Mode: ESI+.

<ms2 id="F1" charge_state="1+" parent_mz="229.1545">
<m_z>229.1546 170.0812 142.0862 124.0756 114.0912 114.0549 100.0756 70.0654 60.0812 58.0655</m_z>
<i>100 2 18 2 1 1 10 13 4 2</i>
<ion>"C11H21N2O3+ precursor" "C8H12NO3+ (C3H9N lost)" "C7H12NO2+ (C4H9NO lost)" "C7H10NO+" "C6H12NO+" "C5H8NO2+" "C5H10NO+" "C4H8N+" "C3H10N+" "C3H8N+"</ion>
</ms2>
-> Ion formula C11H21N2O3+; adduct and structure open. Elutes at 0.3 min.

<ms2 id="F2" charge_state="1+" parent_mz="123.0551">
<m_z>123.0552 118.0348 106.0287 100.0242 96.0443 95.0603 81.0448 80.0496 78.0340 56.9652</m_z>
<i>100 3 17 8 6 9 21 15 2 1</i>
<ion>"C6H7N2O+ precursor" "" "C6H4NO+ (NH3 lost)" "" "C5H6NO+ (HCN lost)" "C5H7N2+ (CO lost)" "C4H5N2+ (C2H2O lost)" "C5H6N+ (HNCO lost)" "C5H4N+ (CH3NO lost)" ""</ion>
</ms2>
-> Ion formula C6H7N2O+; adduct and structure open. Elutes at 0.3 min.

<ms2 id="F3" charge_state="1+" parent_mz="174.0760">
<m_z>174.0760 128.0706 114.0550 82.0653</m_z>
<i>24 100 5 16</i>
<ion>"C7H12NO4+ precursor" "C6H10NO2+ (CH2O2 lost)" "C5H8NO2+ (C2H4O2 lost)" "C5H8N+ (C2H4O4 lost)"</ion>
</ms2>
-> Ion C7H12NO4+, likely [M+H]+ of C7H11NO4; structure open. Elutes at 0.3 min.
Chance of each structure for C7H11NO4 [M+H]+: 2,6-Piperidinedicarboxylic acid, O=C(O)C1CCCC(C(=O)O)N1 0.14 | other 0.86

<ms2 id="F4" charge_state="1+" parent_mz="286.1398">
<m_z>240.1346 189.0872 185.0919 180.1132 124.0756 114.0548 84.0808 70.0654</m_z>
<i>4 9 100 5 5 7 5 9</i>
<ion>"C11H18N3O3+ (CH2O2 lost)" "C7H13N2O4+ (C5H7NO lost)" "C8H13N2O3+" "C9H14N3O+" "C7H10NO+" "C5H8NO2+" "C5H10N+" "C4H8N+"</ion>
</ms2>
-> Ion formula C12H20N3O5+; adduct and structure open. Class: Carboxylic acids and derivatives. Elutes at 0.3 min.

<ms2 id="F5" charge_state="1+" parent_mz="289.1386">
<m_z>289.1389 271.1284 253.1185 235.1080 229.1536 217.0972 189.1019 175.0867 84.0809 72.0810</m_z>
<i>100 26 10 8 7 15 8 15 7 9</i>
<ion>"C12H21N2O6+ precursor" "C12H19N2O5+ (H2O lost)" "C12H17N2O4+ (2 H2O lost)" "C12H15N2O3+ (3 H2O lost)" "" "C12H13N2O2+ (H8O4 lost)" "C11H13N2O+" "C10H11N2O+" "C5H10N+" "C4H10N+"</ion>
</ms2>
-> Ion C12H21N2O6+, likely [M+H]+ of C12H20N2O6; structure open. Elutes at 0.4 min.
Chance of each structure for C12H20N2O6 [M+H]+: 4-[6-(2,3,4-trihydroxybutyl)pyrazin-2-yl]butane-1,2,3-triol, OCC(O)C(O)Cc1cncc(CC(O)C(O)CO)n1 0.08 | 4-[5-(2,3,4-trihydroxybutyl)pyrazin-2-yl]butane-1,2,3-triol, OCC(O)C(O)Cc1cnc(CC(O)C(O)CO)cn1 (in silico) 0.06 | 1-[5-(3,4-dihydroxybutyl)pyrazin-2-yl]butane-1,2,3,4-tetrol, OCC(O)CCc1cnc(C(O)C(O)C(O)CO)cn1 0.05 | other 0.81

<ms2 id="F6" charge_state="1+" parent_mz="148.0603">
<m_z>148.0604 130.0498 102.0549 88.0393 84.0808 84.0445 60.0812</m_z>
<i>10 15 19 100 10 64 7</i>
<ion>"C5H10NO4+ precursor" "C5H8NO3+ (H2O lost)" "C4H8NO2+ (CH2O2 lost)" "C3H6NO2+ (C2H4O2 lost)" "" "C4H6NO+ (CH2O2 + H2O lost)" "C3H10N+ (C2O4 lost)"</ion>
</ms2>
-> Ion formula C5H10NO4+; adduct and structure open. Elutes at 0.4 min.

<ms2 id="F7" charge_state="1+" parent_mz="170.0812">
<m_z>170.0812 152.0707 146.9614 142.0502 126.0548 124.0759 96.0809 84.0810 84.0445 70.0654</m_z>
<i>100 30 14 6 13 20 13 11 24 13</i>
<ion>"C8H12NO3+ precursor" "C8H10NO2+ (H2O lost)" "" "C6H8NO3+ (C2H4 lost)" "C6H8NO2+ (C2H4O lost)" "C7H10NO+ (CH2O2 lost)" "C6H10N+ (C2H2O3 lost)" "C5H10N+ (C3H2O3 lost)" "C4H6NO+ (C4H6O2 lost)" "C4H8N+"</ion>
</ms2>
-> Ion formula C8H12NO3+; adduct and structure open. May be an in-source fragment. Elutes at 0.4 min.

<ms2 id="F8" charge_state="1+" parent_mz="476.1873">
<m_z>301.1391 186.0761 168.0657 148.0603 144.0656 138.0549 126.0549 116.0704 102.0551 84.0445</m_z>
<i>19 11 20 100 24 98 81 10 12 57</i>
<ion>"C13H21N2O6+" "C8H12NO4+" "C8H10NO3+" "C5H10NO4+" "C6H10NO3+" "C7H8NO2+" "C6H8NO2+" "C5H10NO2+" "C4H8NO2+" ""</ion>
</ms2>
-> Tentative: (anNAM)-Ae (C19H29N3O11, [M+H]+), CC(=O)NC1C2OCC(O2)C(O)C1OC(C)C(=O)NC(C)C(=O)NC(CCC(=O)O)C(=O)O, or a close isomer. Elutes at 0.5 min.

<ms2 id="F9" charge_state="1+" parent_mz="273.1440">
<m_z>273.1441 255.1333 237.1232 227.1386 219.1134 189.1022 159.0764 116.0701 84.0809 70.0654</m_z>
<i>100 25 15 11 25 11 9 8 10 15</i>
<ion>"C12H21N2O5+ precursor" "C12H19N2O4+ (H2O lost)" "C12H17N2O3+ (2 H2O lost)" "C11H19N2O3+ (CH2O2 lost)" "C12H15N2O2+ (3 H2O lost)" "C11H13N2O+ (CH8O4 lost)" "C6H11N2O3+" "C5H10NO2+" "C5H10N+" "C4H8N+"</ion>
</ms2>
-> Ion C12H21N2O5+, likely [M+H]+ of C12H20N2O5; structure open. Elutes at 0.5 min.

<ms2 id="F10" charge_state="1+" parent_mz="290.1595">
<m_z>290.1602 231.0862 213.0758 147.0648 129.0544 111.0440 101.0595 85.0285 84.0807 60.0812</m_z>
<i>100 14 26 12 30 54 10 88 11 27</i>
<ion>"C13H24NO6+ precursor" "C10H15O6+ (C3H9N lost)" "C10H13O5+ (C3H11NO lost)" "" "C6H9O3+" "C6H7O2+" "C5H9O2+" "C4H5O2+" "" "C3H10N+"</ion>
</ms2>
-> [M+H]+ of CAR 6:1;O2, C13H23NO6; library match, given at the level the spectrum supports. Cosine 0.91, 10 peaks. Elutes at 0.5 min.

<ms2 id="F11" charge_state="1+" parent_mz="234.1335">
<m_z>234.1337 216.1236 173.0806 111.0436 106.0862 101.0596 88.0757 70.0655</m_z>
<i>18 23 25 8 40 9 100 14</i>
<ion>"C10H20NO5+ precursor" "C10H18NO4+ (H2O lost)" "C8H13O4+ (C2H7NO lost)" "C6H7O2+" "C4H12NO2+" "C5H9O2+" "C4H10NO+" "C4H8N+"</ion>
</ms2>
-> Ion C10H20NO5+, likely [M+H]+ of C10H19NO5; structure open. Elutes at 0.5 min.
Chance of each structure for C10H19NO5 [M+H]+: O=C(O)CCCCC(=O)OCCNCCO (in silico) 0.08 | 6-[bis(2-hydroxyethyl)amino]-6-oxohexanoic acid, O=C(O)CCCCC(=O)N(CCO)CCO (in silico) 0.04 | other 0.88

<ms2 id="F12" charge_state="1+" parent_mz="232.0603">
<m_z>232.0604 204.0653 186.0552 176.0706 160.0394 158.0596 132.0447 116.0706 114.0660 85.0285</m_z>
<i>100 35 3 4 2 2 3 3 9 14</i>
<ion>"C12H10NO4+ precursor" "C11H10NO3+ (CO lost)" "C11H8NO2+ (CH2O2 lost)" "C10H10NO2+ (C2O2 lost)" "C9H6NO2+ (C3H4O2 lost)" "C10H8NO+ (C2H2O3 lost)" "C8H6NO+" "" "" "C4H5O2+"</ion>
</ms2>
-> Ion formula C12H10NO4+; adduct and structure open. Elutes at 0.6 min.

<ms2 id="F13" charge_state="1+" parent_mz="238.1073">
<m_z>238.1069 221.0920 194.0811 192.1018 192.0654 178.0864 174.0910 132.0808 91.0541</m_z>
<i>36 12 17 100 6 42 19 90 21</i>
<ion>"C12H16NO4+ precursor" "" "C10H12NO3+ (C2H4O lost)" "C11H14NO2+ (CH2O2 lost)" "C10H10NO3+ (C2H6O lost)" "C10H12NO2+ (C2H4O2 lost)" "C11H12NO+ (CH2O2 + H2O lost)" "C9H10N+" "C7H7+"</ion>
</ms2>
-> Ion C12H16NO4+, likely [M+H]+ of C12H15NO4; structure open. Elutes at 0.6 min.
Chance of each structure for C12H15NO4 [M+H]+: 2-(2-carboxyethylamino)-3-phenylpropanoic acid, O=C(O)CCNC(Cc1ccccc1)C(=O)O (in silico) 0.22 | other 0.78

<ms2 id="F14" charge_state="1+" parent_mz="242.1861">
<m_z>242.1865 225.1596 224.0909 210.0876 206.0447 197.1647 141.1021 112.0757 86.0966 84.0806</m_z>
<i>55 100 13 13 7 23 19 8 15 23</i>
<ion>"C12H24N3O2+ precursor" "C12H21N2O2+ (NH3 lost)" "" "" "" "C11H21N2O+ (CH3NO lost)" "C7H13N2O+" "C6H10NO+" "C5H12N+" "C5H10N+"</ion>
</ms2>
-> Ion C12H24N3O2+, likely [M+H]+ of C12H23N3O2; structure open. Elutes at 0.6 min.
Chance of each structure for C12H23N3O2 [M+H]+: 3-(4-aminobutyl)-6-(2-methylpropyl)piperazine-2,5-dione, CC(C)CC1NC(=O)C(CCCCN)NC1=O 0.40 | 3-(4-aminobutyl)-6-[(2S)-butan-2-yl]piperazine-2,5-dione, CCC(C)C1NC(=O)C(CCCCN)NC1=O (in silico) 0.10 | other 0.50

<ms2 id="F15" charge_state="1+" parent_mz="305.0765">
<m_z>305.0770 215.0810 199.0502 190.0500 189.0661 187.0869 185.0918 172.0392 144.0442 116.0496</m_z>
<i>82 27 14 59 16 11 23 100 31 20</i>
<ion>"C14H13N2O6+ precursor" "C12H11N2O2+ (C2H2O4 lost)" "C11H7N2O2+" "C10H8NO3+" "C10H9N2O2+" "C11H11N2O+" "" "C10H6NO2+" "C9H6NO+" "C8H6N+"</ion>
</ms2>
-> Ion C14H13N2O6+, likely [M+H]+ of C14H12N2O6; structure open. Class: Carboxylic acids and derivatives. Elutes at 0.6 min.
Chance of each structure for C14H12N2O6 [M+H]+: 2-(2-oxo-1,2-dihydroquinoline-4-carboxamido)succinic acid, O=C(O)CC(NC(=O)c1cc(O)nc2ccccc12)C(=O)O 0.25 | other 0.75

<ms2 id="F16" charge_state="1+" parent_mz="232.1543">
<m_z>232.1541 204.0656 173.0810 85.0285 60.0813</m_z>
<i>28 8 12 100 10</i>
<ion>"C11H22NO4+ precursor" "" "C8H13O4+ (C3H9N lost)" "C4H5O2+" "C3H10N+"</ion>
</ms2>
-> acylcarnitine; CAR 4:0; C11H21NO4; [M+H]+. Elutes at 0.7 min.

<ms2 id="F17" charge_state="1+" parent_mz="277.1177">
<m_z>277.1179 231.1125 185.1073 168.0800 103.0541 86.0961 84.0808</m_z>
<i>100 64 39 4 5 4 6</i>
<ion>"C14H17N2O4+ precursor" "C13H15N2O2+ (CH2O2 lost)" "C12H13N2+ (C2H4O4 lost)" "C12H10N+" "C8H7+" "C5H12N+" "C5H10N+"</ion>
</ms2>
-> Ion C14H17N2O4+, likely [M+H]+ of C14H16N2O4; structure open. Elutes at 0.7 min.

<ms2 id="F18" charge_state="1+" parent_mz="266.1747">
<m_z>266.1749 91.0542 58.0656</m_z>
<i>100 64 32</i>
<ion>"C15H24NO3+ precursor" "C7H7+" "C3H8N+"</ion>
</ms2>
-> Ion formula C15H24NO3+; adduct and structure open. Elutes at 0.8 min.
Chance of each structure: 4-(dimethylamino)-6-methyl-2-phenylmethoxyoxan-3-ol, CC1CC(N(C)C)C(O)C(OCc2ccccc2)O1 as [M+H]+ 0.07 | CC[N+](C)(C)CC(O)CC(=O)OCc1ccccc1 as [M]+ (in silico) 0.03 | other 0.90

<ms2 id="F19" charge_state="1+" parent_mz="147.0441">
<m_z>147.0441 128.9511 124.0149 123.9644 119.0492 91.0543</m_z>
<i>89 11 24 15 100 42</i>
<ion>"C9H7O2+ precursor" "" "" "" "C8H7O+ (CO lost)" "C7H7+ (C2O2 lost)"</ion>
</ms2>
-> Ion formula C9H7O2+; adduct and structure open. Elutes at 2.1 min.

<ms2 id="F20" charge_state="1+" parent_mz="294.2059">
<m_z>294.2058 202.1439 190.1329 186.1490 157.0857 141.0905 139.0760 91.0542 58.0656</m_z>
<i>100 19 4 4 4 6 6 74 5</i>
<ion>"C17H28NO3+ precursor" "C10H20NO3+ (C7H8 lost)" "" "C10H20NO2+" "C8H13O3+" "C8H13O2+" "C8H11O2+" "C7H7+" "C3H8N+"</ion>
</ms2>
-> Tentative composition C17H28NO3+. Elutes at 2.1 min.

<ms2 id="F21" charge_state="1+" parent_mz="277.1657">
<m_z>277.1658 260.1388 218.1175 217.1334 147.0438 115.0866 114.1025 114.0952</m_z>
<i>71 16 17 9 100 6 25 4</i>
<ion>"C14H21N4O2+ precursor" "C14H18N3O2+ (NH3 lost)" "C13H16NO2+ (CH5N3 lost)" "C13H17N2O+ (CH4N2O lost)" "C9H7O2+" "C5H11N2O+" "C5H12N3+" ""</ion>
</ms2>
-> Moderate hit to Coumaroyl agmatine, C(=Cc1ccc(O)cc1)C(=O)NCCCCN=C(N)N; C14H20N4O2 as [M+H]+. The formula is firmer than the structure. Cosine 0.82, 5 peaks. Elutes at 2.2 min.

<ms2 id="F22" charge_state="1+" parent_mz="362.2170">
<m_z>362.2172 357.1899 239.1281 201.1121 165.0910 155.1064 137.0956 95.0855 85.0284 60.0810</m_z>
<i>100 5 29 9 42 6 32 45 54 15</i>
<ion>"C17H32NO7+ precursor" "" "" "C10H17O4+" "C10H13O2+" "C9H15O2+" "C9H13O+" "C7H11+" "C4H5O2+" "C3H10N+"</ion>
</ms2>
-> [M+H]+ of CAR 10:1;O3, C17H31NO7. Elutes at 2.2 min.

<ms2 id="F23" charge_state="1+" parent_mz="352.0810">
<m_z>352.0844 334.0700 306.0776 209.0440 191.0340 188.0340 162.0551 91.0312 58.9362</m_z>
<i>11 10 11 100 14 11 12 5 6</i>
<ion>"C19H14NO6+ precursor" "C19H12NO5+ (H2O lost)" "C18H12NO4+ (CH2O2 lost)" "C10H9O5+" "C10H7O4+" "C10H6NO3+" "C9H8NO2+" "" ""</ion>
</ms2>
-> Formula C19H13NO6 ([M+H]+), rings plus double bonds: 14. No structure assigned. Elutes at 2.3 min.

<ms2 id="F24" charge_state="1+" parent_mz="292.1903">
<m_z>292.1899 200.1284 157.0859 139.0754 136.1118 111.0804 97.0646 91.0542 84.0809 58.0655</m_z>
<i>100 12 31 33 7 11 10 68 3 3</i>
<ion>"C17H26NO3+ precursor" "C10H18NO3+ (C7H8 lost)" "C8H13O3+" "C8H11O2+" "C9H14N+" "C7H11O+" "C6H9O+" "C7H7+" "C5H10N+" "C3H8N+"</ion>
</ms2>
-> Tentative composition C17H26NO3+. Elutes at 2.3 min.

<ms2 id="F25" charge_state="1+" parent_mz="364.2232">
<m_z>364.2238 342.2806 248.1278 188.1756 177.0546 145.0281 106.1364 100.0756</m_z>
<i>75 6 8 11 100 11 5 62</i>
<ion>"C19H30N3O4+ precursor" "" "C14H18NO3+" "C9H22N3O+" "C10H9O3+" "C9H5O2+" "" "C5H10NO+"</ion>
</ms2>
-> Ion C19H30N3O4+, likely [M+H]+ of C19H29N3O4; structure open. Elutes at 2.3 min.
Chance of each structure for C19H29N3O4 [M+H]+: COc1cc(C=CC(=O)NCCCCNCCCNC(C)=O)ccc1O (in silico) 0.17 | other 0.83

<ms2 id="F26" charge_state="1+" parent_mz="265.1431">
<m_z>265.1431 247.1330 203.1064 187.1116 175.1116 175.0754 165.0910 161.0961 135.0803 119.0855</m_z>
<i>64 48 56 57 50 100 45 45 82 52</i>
<ion>"C15H21O4+ precursor" "C15H19O3+ (H2O lost)" "C13H15O2+ (C2H6O2 lost)" "C13H15O+ (C2H6O3 lost)" "C12H15O+ (C3H6O3 lost)" "C11H11O2+ (C4H10O2 lost)" "C10H13O2+" "C11H13O+" "C9H11O+" "C9H11+"</ion>
</ms2>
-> Ion formula C15H21O4+; adduct and structure open. Elutes at 2.5 min.

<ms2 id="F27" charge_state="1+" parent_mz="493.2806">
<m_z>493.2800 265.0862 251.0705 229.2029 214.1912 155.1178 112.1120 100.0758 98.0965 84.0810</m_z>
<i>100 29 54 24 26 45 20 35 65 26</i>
<ion>"C28H37N4O4+ precursor" "C17H13O3+" "C16H11O3+" "C11H25N4O+" "C11H24N3O+" "C8H15N2O+" "C7H14N+" "C5H10NO+" "C6H12N+" "C5H10N+"</ion>
</ms2>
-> Ion C28H37N4O4+, likely [M+H]+ of C28H36N4O4; structure open. Elutes at 2.5 min.
Chance of each structure for C28H36N4O4 [M+H]+: O=C1C2c3cc(ccc3OC2c2ccc(O)cc2)C2CC(O)=NCCCN1CCCCNCCCN2 0.28 | O=C1CC2NCCCNCCCCN(CCCN1)C(=O)C=Cc1ccc(O)c(c1)Oc1ccc2cc1 0.17 | O=C1CC2NCCCCNCCCN(CCCN1)C(=O)C1c3cc2ccc3OC1c1ccc(O)cc1 0.05 | O=C1CC2NCCCNCCCCN(CCCN1)C(=O)C1c3c(cccc32)OC1c1ccc(O)cc1 0.04 | other 0.46

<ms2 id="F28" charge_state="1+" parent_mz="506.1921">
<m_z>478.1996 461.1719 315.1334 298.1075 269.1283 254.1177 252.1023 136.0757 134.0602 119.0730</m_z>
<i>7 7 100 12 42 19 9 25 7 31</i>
<ion>"C26H28N3O6+ (CO lost)" "C26H25N2O6+ (CH3NO lost)" "C17H19N2O4+" "C17H16NO4+" "C16H17N2O2+" "C16H16NO2+" "C16H14NO2+" "C8H10NO+" "C8H8NO+" "C8H9N+•"</ion>
</ms2>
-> Ion C27H28N3O7+, likely [M+H]+ of C27H27N3O7; structure open. Elutes at 2.5 min.

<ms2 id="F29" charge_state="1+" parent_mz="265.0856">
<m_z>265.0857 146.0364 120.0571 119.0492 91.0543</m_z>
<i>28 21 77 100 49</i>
<ion>"C17H13O3+ precursor" "C9H6O2+•" "C8H8O+•" "C8H7O+" "C7H7+"</ion>
</ms2>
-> Ion formula C17H13O3+; adduct and structure open. Elutes at 2.6 min.

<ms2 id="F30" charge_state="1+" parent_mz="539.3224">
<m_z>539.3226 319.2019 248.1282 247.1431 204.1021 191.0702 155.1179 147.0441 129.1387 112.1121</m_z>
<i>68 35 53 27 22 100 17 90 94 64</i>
<ion>"C30H43N4O5+ precursor" "C18H27N2O3+" "C14H18NO3+" "C14H19N2O2+" "C12H14NO2+" "C11H11O3+" "C8H15N2O+" "C9H7O2+" "C7H17N2+" "C7H14N+"</ion>
</ms2>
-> Ion C30H43N4O5+, likely [M+H]+ of C30H42N4O5; structure open. Elutes at 2.7 min.
Chance of each structure for C30H42N4O5 [M+H]+: COc1ccc(C=CC(=O)N2CCCCNCCCNC(c3ccc(O)cc3)CC(=O)NCCC2)cc1OC (in silico) 0.13 | other 0.87

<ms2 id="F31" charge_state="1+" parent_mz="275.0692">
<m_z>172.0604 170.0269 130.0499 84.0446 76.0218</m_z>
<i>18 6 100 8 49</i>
<ion>"C7H10NO4+" "C7H8NO2S+" "C5H8NO3+" "C4H6NO+" "C2H6NS+"</ion>
</ms2>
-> Ion formula C10H15N2O5S+; adduct and structure open. Class: Carboxylic acids and derivatives. Elutes at 2.7 min.

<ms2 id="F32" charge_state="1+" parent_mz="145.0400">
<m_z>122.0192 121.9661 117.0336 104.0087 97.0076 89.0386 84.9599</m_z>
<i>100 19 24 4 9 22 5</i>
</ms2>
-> No confident match or formula. Elutes at 2.7 min.

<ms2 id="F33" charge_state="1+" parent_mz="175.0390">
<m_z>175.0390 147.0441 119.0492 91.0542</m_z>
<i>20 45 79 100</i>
<ion>"C10H7O3+ precursor" "C9H7O2+ (CO lost)" "C8H7O+ (C2O2 lost)" "C7H7+ (C3O3 lost)"</ion>
</ms2>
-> Ion formula C10H7O3+; adduct and structure open. Elutes at 2.7 min.

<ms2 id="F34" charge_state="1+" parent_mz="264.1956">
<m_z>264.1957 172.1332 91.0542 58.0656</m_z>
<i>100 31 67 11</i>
<ion>"C16H26NO2+ precursor" "C9H18NO2+ (C7H8 lost)" "C7H7+" "C3H8N+"</ion>
</ms2>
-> Ion C16H26NO2+, likely [M]+ of C16H26NO2; structure open. Class: Benzene and substituted derivatives. Elutes at 2.7 min.
Chance of each structure for C16H26NO2 [M]+: C[N+](C)(CCCCCCC(=O)O)Cc1ccccc1 (in silico) 0.18 | other 0.82

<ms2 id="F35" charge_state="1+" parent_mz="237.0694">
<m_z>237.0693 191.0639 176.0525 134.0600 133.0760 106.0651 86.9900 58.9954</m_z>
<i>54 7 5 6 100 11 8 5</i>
<ion>"C11H13N2O2S+ precursor" "C10H11N2S+ (CH2O2 lost)" "C10H10NS+ (CH3NO2 lost)" "C8H8NO+" "C8H9N2+" "C7H8N+" "C3H3OS+" "C2H3S+"</ion>
</ms2>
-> Ion C11H13N2O2S+, likely [M+H]+ of C11H12N2O2S; structure open. Class: Carboxylic acids and derivatives. Elutes at 2.8 min.
Chance of each structure for C11H12N2O2S [M+H]+: CNc1ccccc1C1=NC(C(=O)O)CS1 (in silico) 0.14 | other 0.86

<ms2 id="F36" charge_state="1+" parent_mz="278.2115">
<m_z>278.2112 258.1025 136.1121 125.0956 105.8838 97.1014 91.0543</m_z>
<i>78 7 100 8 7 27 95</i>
<ion>"C17H28NO2+ precursor" "" "C9H14N+" "C8H13O+" "" "C7H13+" "C7H7+"</ion>
</ms2>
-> Ion formula C17H28NO2+; adduct and structure open. Elutes at 2.8 min.

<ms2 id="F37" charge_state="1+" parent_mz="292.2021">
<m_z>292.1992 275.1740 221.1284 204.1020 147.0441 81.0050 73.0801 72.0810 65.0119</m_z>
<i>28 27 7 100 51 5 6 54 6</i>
<ion>"C16H26N3O2+ precursor" "C16H23N2O2+ (NH3 lost)" "C12H17N2O2+ (C4H9N lost)" "C12H14NO2+ (C4H12N2 lost)" "C9H7O2+" "" "" "C4H10N+" ""</ion>
</ms2>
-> Ion formula C16H26N3O2+; adduct and structure open. Elutes at 2.9 min.

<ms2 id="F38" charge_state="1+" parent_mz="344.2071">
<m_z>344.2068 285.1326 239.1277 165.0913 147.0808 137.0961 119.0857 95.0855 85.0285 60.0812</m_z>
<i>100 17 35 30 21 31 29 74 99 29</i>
<ion>"C17H30NO6+ precursor" "C14H21O6+ (C3H9N lost)" "C13H19O4+" "C10H13O2+" "C10H11O+" "C9H13O+" "C9H11+" "C7H11+" "C4H5O2+" "C3H10N+"</ion>
</ms2>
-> Fragments are those of a acylcarnitine. Mass fits CAR 10:2;O2, C17H29NO6, as [M+H]+. Elutes at 3.0 min.

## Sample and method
Species: Mus musculus
Instrument: Q Exactive
Study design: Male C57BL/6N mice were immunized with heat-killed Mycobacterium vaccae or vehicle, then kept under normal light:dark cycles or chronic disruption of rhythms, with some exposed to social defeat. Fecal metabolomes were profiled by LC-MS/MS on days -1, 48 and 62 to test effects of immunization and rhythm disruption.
Latitude and longitude as deposited: 40.10 N, 107.25 W
Strain: C57BL/6N
Social defeat: SD
Time: day -1
Method: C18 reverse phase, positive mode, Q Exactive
Material: feces
Setting: normal light:dark cycle
Treatment: vehicle (borate-buffered saline)
Title: ONR Primary - Stool
